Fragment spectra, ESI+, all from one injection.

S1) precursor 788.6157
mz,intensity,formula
184.0735,100,
605.5452,13,
603.5358,11,C39H71O4+
337.2731,9,C21H37O3+
786.5836,8,
786.6226,7,
185.0749,7,
344.0646,6,
727.6466,6,
135.0049,6,
346.8395,5,
132.0143,5,
226.9612,5,
605.8578,5,
440.1320,5,
111.1192,5,
123.1176,5,C9H15+
356.0593,5,
218.1948,4,
501.6932,4,
409.1031,4,
524.3674,4,C26H55NO7P+
745.5696,4,C42H82O8P+ loss of C2H5N
109.9112,4,
446.3429,4,
606.4832,4,C33H69NO6P+
209.2356,4,
339.2858,4,
Best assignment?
Level 3: PC 36:1 | C44H86NO8P | [M+H]+. Sum composition; the individual chains are not resolved. Retention time: 469 s.

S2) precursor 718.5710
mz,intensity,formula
184.0729,100,
185.0749,18,
578.5258,10,C33H73NO4P+
577.5209,9,C37H69O4+
146.0917,8,
216.0980,8,C6H19NO5P+
355.2769,8,
290.9774,8,
157.8978,8,
124.9978,7,
55.0606,7,
243.9406,7,
303.0051,7,
265.2418,7,
242.8489,6,
592.3611,6,
339.2851,6,
676.2629,6,
186.2126,6,
716.3941,6,
408.3046,6,
519.1924,6,
531.3020,6,
232.0545,6,
290.9469,6,
432.8321,6,
107.0852,5,C8H11+
261.9883,5,
Best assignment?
Lipid: PC O-32:1 (C40H80NO7P, [M+H]+). Only the total of carbons and double bonds is known. Retention time: 551 s.

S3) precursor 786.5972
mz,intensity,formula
184.0721,100,
603.5314,20,C39H71O4+
185.0735,12,
489.3158,11,
786.6012,10,C44H85NO8P+ precursor
605.5456,10,
469.2424,9,
104.1068,9,C5H14NO+
488.3125,8,C25H47NO6P+
518.2502,8,
124.9933,8,
265.2707,8,
359.1352,7,
783.5433,7,
173.0187,7,
329.7734,7,
88.0398,7,C3H6NO2+
546.3832,7,
601.5065,7,
635.2519,7,
572.3804,7,
370.2658,7,
524.3640,7,
728.5817,7,
205.1129,6,
371.1461,6,
419.2545,6,C21H40O6P+
449.2509,6,
Which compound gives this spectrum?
PC 36:2, C44H84NO8P, [M+H]+; phosphatidylcholine by its class-specific fragments. Sum composition; the individual chains are not resolved. Retention time: 454 s.

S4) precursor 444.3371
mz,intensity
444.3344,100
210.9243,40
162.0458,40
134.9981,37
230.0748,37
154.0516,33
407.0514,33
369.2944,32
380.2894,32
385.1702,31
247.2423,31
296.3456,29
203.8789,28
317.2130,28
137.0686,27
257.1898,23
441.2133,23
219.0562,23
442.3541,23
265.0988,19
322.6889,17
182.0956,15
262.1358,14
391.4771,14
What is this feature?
No annotation. Retention time: 476 s.

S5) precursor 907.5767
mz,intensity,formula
454.2919,100,
313.2722,51,C19H37O3+
436.2813,19,C21H43NO6P+
455.2955,18,
314.2765,12,
393.2374,8,
437.2811,7,
282.2782,6,C18H36NO+
456.2933,5,
315.2786,5,
498.2538,4,
184.0693,4,
319.1456,4,
518.3190,3,
457.2993,3,
147.1168,3,
455.3594,3,
198.0493,3,
437.2306,3,
283.2867,3,
337.1349,3,
142.0234,3,
454.3720,3,
216.0634,3,
278.2502,3,
507.2617,3,
846.1475,3,
407.1799,3,
What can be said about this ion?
Ion formula C42H89N2O14P2+; adduct and structure open. Class: Glycerophospholipids. Retention time: 399 s.

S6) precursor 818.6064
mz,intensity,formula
184.0730,100,
760.5122,21,
83.0955,19,
176.0676,19,
760.5560,19,
232.1298,17,
224.0301,17,
185.0840,16,C12H11NO+•
759.6955,16,
312.8625,16,
630.5485,16,C40H72NO4+
148.0103,15,
183.8461,15,
763.5798,14,
816.6021,14,
125.0021,14,
379.8864,14,
761.5250,14,
109.1042,13,
146.9761,13,
292.1513,13,
387.2955,13,
723.4012,13,
709.6194,13,
463.2282,12,
220.1816,12,
233.0302,12,
128.1533,12,
Which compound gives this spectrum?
[M+H]+ of PC O-40:7, C48H84NO7P (rule-based lipid annotation). Only the total of carbons and double bonds is known. Retention time: 601 s.

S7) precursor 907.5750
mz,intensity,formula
454.2912,100,C21H45NO7P+
313.2731,40,C19H37O3+
455.2952,33,
436.2790,30,
437.2881,6,
456.2959,6,
393.2363,6,
518.3181,5,
314.3373,5,
498.2562,5,
454.3635,4,C23H53NO5P+
314.2724,4,
607.2671,4,C24H49O13P2+
374.6965,3,
367.8859,3,
315.2762,3,
109.8550,3,
124.0171,3,
256.7245,3,
314.2245,3,
368.8894,3,
416.7826,3,
303.0700,3,
437.1762,3,
499.2489,3,
836.2012,3,
102.8568,3,
282.9519,3,
Which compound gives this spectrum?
Ion formula C42H89N2O14P2+; adduct and structure open. Class: Glycerophospholipids. Retention time: 400 s.

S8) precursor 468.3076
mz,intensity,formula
184.0730,100,
185.0722,18,
125.0004,15,C2H6O4P+
86.0995,15,
104.1107,14,
362.1512,14,
53.9072,13,
275.0298,13,
301.2182,12,C20H29O2+
151.0073,11,
361.2023,11,
98.9828,11,
372.1998,11,
93.0789,10,
184.1050,10,
368.1303,10,
285.2944,10,
315.9503,10,
122.0525,9,
215.0964,9,
215.2014,9,C13H27O2+
309.1604,9,
410.1819,9,
349.1169,9,
340.9710,9,
137.1315,9,C10H17+
154.0295,9,
126.0042,8,
Annotation?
Ion formula C22H47NO7P+; adduct and structure open. Class: Glycerophospholipids. Retention time: 359 s.

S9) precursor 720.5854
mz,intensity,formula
184.0726,100,
185.0775,14,
167.0387,12,
120.9657,10,
135.0061,10,
152.0597,9,
120.0884,9,
134.0897,9,
312.0439,9,
337.1077,8,
287.1072,8,
439.2494,8,
246.1154,7,
364.2694,7,
107.0871,7,
441.8528,7,
132.9870,7,
339.2737,7,
355.2202,6,
482.3547,6,
663.0106,6,
718.5693,6,
217.0456,6,C5H14O7P+
373.2024,6,
429.1132,6,
406.2179,6,
718.6883,6,
665.0648,5,
What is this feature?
Lipid: PC O-32:0 (C40H82NO7P, [M+H]+). Retention time: 496 s.

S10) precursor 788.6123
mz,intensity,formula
184.0739,100,
605.5515,19,C39H73O4+
605.5887,11,C40H77O3+
181.9510,11,
109.1023,9,C8H13+
185.0774,9,
186.0849,9,
95.0630,9,
106.0485,8,
459.2455,8,
450.2457,8,
603.5349,8,C39H71O4+
78.0130,7,
546.3770,7,
104.9747,7,C2H2O3P+
157.1315,7,
488.8383,7,
512.3072,7,
590.3351,7,
211.0198,7,
98.9849,6,H4O4P+
288.9765,6,
365.2033,6,
450.1951,6,
503.2094,6,
607.4788,6,
510.3069,6,
120.0274,6,
Which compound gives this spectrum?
[M+H]+ of PC 36:1, C44H86NO8P (rule-based lipid annotation). Sum composition; the individual chains are not resolved. Retention time: 455 s.

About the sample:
Species: Homo sapiens
MS platform: maXis
Preparation in this study: Sputum thawed, extracted with ethyl acetate/methanol or ethanol, diluted in methanol with ampicillin standard; UPLC Kinetex C18 column, 0.1% formic acid water/acetonitrile gradient, Bruker maXis impact qTOF.
Method: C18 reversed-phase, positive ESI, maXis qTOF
Material: sputum
Data set: Cross Sectional CF Sputum Samples
